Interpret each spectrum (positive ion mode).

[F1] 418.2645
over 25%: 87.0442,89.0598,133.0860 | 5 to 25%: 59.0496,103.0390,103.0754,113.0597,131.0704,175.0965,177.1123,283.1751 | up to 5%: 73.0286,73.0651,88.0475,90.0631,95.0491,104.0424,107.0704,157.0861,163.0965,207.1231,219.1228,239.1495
Main product ions: 89.0598 C4H9O2+, 87.0442 C4H7O2+. Likely formula C17H36O10 ([M+NH4]+, ion C17H40NO10+). Estimated probability 0.92. It comes off at 2.5 min.

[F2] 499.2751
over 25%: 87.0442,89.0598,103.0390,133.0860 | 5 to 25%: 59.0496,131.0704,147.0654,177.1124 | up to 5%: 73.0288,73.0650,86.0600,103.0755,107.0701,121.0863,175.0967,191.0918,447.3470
Fragments: 103.0390 C4H7O3+, 89.0598 C4H9O2+. Likely formula C22H42O12 ([M+H]+, ion C22H43O12+). Estimated probability 0.84. It comes off at 2.8 min.
Ranked candidates for C22H42O12 [M+H]+: O=C1COCCOCCOCCOCCOCCOCCOCCOCCOCCOCCO1 (in silico) (0.15); CC(C)(C)OC(=O)COCCOCCOCCOCCOCCOCCOCCOCC(=O)O (0.07); other (0.78)

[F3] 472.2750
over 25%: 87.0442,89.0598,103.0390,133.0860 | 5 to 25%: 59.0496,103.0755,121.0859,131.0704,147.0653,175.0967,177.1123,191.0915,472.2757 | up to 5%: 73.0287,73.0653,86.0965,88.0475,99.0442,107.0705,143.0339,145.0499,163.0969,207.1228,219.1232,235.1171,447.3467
Peaks explained: 103.0390 C4H7O3+, 89.0598 C4H9O2+, 87.0442 C4H7O2+. Likely formula C20H38O11 ([M+NH4]+, ion C20H42NO11+). Estimated probability 0.85. It comes off at 3.1 min.
Ranked candidates for C20H38O11 [M+NH4]+: O=C1COCCOCCOCCOCCOCCOCCOCCOCCOCCO1 (in silico) (0.15); C=COCCOCCOCCOCCOCCOCCOCCOCCOCC(=O)O (0.03); other (0.82)

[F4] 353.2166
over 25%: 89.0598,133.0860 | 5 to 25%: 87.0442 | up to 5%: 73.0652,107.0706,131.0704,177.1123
Main product ions: 89.0598 C4H9O2+, 87.0442 C4H7O2+. Composition C16H33O8+; not identified further. Estimated probability 1.00. It comes off at 3.0 min.
Ranked candidates: Octaethylene glycol, OCCOCCOCCOCCOCCOCCOCCOCCO as [M+H-H2O]+ (0.40); 1,4,7,10,13,16,19,22-octaoxacyclotetracosane, C1COCCOCCOCCOCCOCCOCCOCCO1 as [M+H]+ (0.39); other (0.21)

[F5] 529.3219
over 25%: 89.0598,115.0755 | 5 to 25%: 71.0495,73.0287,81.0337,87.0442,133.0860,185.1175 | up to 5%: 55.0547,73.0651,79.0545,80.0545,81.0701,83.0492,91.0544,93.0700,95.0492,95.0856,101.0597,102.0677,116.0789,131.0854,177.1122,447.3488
Peaks explained: 115.0755 C6H11O2+, 89.0598 C4H9O2+. Composition C24H49O12+; not identified further. Estimated probability 0.99. It comes off at 3.8 min.

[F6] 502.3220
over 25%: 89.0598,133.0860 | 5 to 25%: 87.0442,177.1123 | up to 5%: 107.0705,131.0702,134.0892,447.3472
Fragment formulas: 89.0598 C4H9O2+, 87.0442 C4H7O2+. Composition C22H48NO11+; not identified further. Estimated probability 1.00. It comes off at 2.7 min.
Ranked candidates: NCCOCCOCCOCCOCCOCCOCCOCCOCCOCCOCCO as [M+H]+ (0.14); C=COCCOCCOCCOCCOCCOCCOCCOCCOCCOCCO as [M+NH4]+ (0.14); 1,4,7,10,13,16,19,22,25,28,31-undecaoxacyclotritriacontane, C1COCCOCCOCCOCCOCCOCCOCCOCCOCCOCCO1 as [M+NH4]+ (0.06); CC(C)(C)OC(=O)COCCOCCOCCOCCOCCOCCOCCOCCO as [M+NH4]+ (0.03); other (0.63)

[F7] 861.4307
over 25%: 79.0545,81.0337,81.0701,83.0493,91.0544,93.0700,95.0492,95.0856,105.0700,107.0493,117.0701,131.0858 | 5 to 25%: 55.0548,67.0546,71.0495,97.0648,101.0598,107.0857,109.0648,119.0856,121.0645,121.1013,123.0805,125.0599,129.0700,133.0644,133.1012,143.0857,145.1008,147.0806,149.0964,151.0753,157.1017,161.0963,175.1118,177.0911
Fragments: 81.0337 C5H5O+, 79.0545 C6H7+. Level 4: C46H60N4O12 | [M+H]+. It comes off at 3.4 min.

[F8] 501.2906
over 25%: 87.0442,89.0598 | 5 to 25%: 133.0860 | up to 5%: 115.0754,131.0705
Peaks explained: 89.0598 C4H9O2+, 87.0442 C4H7O2+. Composition C22H45O12+; not identified further. Estimated probability 0.95. It comes off at 3.2 min.

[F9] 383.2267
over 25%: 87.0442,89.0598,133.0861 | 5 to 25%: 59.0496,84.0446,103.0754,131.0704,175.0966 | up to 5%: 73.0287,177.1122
Fragments: 131.0704 C6H11O3+, 89.0598 C4H9O2+, 87.0442 C4H7O2+, 59.0496 C3H7O+. Likely formula C17H34O9 ([M+H]+, ion C17H35O9+). Estimated probability 0.92. It comes off at 2.7 min.
Ranked candidates for C17H34O9 [M+H]+: COCCOCCOCCOCCOCCOCCOCCC(=O)OC (0.13); 2-methoxy-1,4,7,10,13,16,19,22-octaoxacyclotetracosane, COC1COCCOCCOCCOCCOCCOCCOCCO1 (0.06); other (0.81)

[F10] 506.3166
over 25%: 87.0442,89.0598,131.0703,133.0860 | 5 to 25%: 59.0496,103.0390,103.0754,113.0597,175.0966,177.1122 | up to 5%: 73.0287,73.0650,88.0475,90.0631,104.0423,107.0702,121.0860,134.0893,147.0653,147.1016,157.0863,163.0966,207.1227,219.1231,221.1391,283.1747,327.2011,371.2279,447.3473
Peaks explained: 89.0598 C4H9O2+, 87.0442 C4H7O2+. Likely formula C21H44O12 ([M+NH4]+, ion C21H48NO12+). Estimated probability 0.96. It comes off at 2.8 min.

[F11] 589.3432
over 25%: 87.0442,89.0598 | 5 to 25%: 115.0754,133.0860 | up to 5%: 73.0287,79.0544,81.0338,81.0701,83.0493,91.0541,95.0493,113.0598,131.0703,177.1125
Main product ions: 131.0703 C6H11O3+, 115.0754 C6H11O2+, 113.0598 C6H9O2+, 89.0598 C4H9O2+, 87.0442 C4H7O2+, 81.0338 C5H5O+. Composition C26H53O14+; not identified further. Estimated probability 0.97. It comes off at 3.3 min.

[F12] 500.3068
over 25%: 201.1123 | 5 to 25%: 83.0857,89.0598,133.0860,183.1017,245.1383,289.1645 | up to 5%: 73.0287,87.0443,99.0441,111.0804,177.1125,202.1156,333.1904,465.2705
Fragments: 245.1383 C12H21O5+, 201.1123 C10H17O4+, 89.0598 C4H9O2+. Likely formula C22H42O11 ([M+NH4]+, ion C22H46NO11+). Estimated probability 0.97. It comes off at 3.7 min.

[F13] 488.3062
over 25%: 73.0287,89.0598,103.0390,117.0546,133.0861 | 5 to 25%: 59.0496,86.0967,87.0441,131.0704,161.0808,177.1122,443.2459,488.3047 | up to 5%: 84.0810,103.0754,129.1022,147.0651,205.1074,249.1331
Peaks explained: 117.0546 C5H9O3+, 103.0390 C4H7O3+, 89.0598 C4H9O2+, 87.0441 C4H7O2+, 73.0287 C3H5O2+, 59.0496 C3H7O+. Likely formula C21H42O11 ([M+NH4]+, ion C21H46NO11+). Estimated probability 0.96. It comes off at 3.0 min.
Ranked candidates for C21H42O11 [M+NH4]+: CCOCCOCCOCCOCCOCCOCCOCCOCCOCC(=O)OC (0.40); CCOC(=O)CCOCCOCCOCCOCCOCCOCCOCCOCCO (0.25); other (0.35)

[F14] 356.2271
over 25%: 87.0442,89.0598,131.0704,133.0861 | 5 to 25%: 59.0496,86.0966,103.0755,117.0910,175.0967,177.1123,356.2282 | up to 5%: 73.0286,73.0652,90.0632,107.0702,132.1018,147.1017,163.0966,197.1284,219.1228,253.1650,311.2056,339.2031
Fragments: 131.0704 C6H11O3+, 89.0598 C4H9O2+, 87.0442 C4H7O2+. Likely formula C15H30O8 ([M+NH4]+, ion C15H34NO8+). Estimated probability 0.92. It comes off at 2.8 min.
Ranked candidates for C15H30O8 [M+NH4]+: COCCOCCOCCOCCOCCOCCC(=O)OC (0.40); COCCOCCOCCOCCOCCOCCOCC=O (0.04); other (0.56)

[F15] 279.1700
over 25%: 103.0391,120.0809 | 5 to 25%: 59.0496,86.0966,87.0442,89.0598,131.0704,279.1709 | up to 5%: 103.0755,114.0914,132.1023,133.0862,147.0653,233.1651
Best ion formula, uncertain: C15H23N2O3+. Estimated probability 0.67. It comes off at 2.5 min.

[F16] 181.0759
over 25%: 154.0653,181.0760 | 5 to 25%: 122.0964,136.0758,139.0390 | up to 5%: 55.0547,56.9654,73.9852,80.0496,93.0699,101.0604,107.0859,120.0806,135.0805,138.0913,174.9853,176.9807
Composition C12H9N2+; not identified further. Estimated probability 0.94. It comes off at 2.5 min.
Ranked candidates for C12H8N2 [M+H]+: Phenazine, c1ccc2nc3ccccc3nc2c1 (0.37); 1,10-Phenanthroline, c1cnc2c(c1)ccc1cccnc12 (0.13); other (0.50)

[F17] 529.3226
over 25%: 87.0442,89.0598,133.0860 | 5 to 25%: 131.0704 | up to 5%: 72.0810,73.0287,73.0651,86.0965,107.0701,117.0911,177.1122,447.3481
Fragment formulas: 131.0704 C6H11O3+, 89.0598 C4H9O2+, 87.0442 C4H7O2+. Composition C24H49O12+; not identified further. Estimated probability 0.98. It comes off at 2.9 min.
Ranked candidates: dodecaethylene glycol, OCCOCCOCCOCCOCCOCCOCCOCCOCCOCCOCCOCCO as [M+H-H2O]+ (0.25); C=COCCOCCOCCOCCOCCOCCOCCOCCOCCOCCOCCO as [M+H]+ (0.23); CCOCCOCCOCCOCCOCCOCCOCCOCCOCCOCCC(=O)OC as [M+H]+ (0.09); 18-Crown-6, C1COCCOCCOCCOCCOCCO1 as [2M+H]+ (0.04); C1COCCOCCOCCOCCOCCOCCOCCOCCOCCOCCOCCO1 as [M+H]+ (0.03); other (0.36)

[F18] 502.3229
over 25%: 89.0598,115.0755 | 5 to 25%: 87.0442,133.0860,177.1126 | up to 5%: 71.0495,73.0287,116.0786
Main product ions: 115.0755 C6H11O2+, 89.0598 C4H9O2+. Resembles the [M+NH4]+ spectrum of undecaethylene glycol (OCCOCCOCCOCCOCCOCCOCCOCCOCCOCCOCCO, m/z 520.3328); the precursor differs by -H2O. 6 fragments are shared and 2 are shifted. Ion formula C22H48NO11+. Treat the relationship as a lead only. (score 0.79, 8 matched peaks). It comes off at 3.8 min.

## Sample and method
Organism or sample type: Homo sapiens
MS platform: Q Exactive
Study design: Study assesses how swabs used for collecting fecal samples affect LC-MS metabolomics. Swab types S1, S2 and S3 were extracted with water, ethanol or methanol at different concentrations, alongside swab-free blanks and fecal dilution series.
Swab type: S1
Extract: 50% ethanol
Material: feces
Method: C18 RP-UHPLC Q Exactive positive
Title: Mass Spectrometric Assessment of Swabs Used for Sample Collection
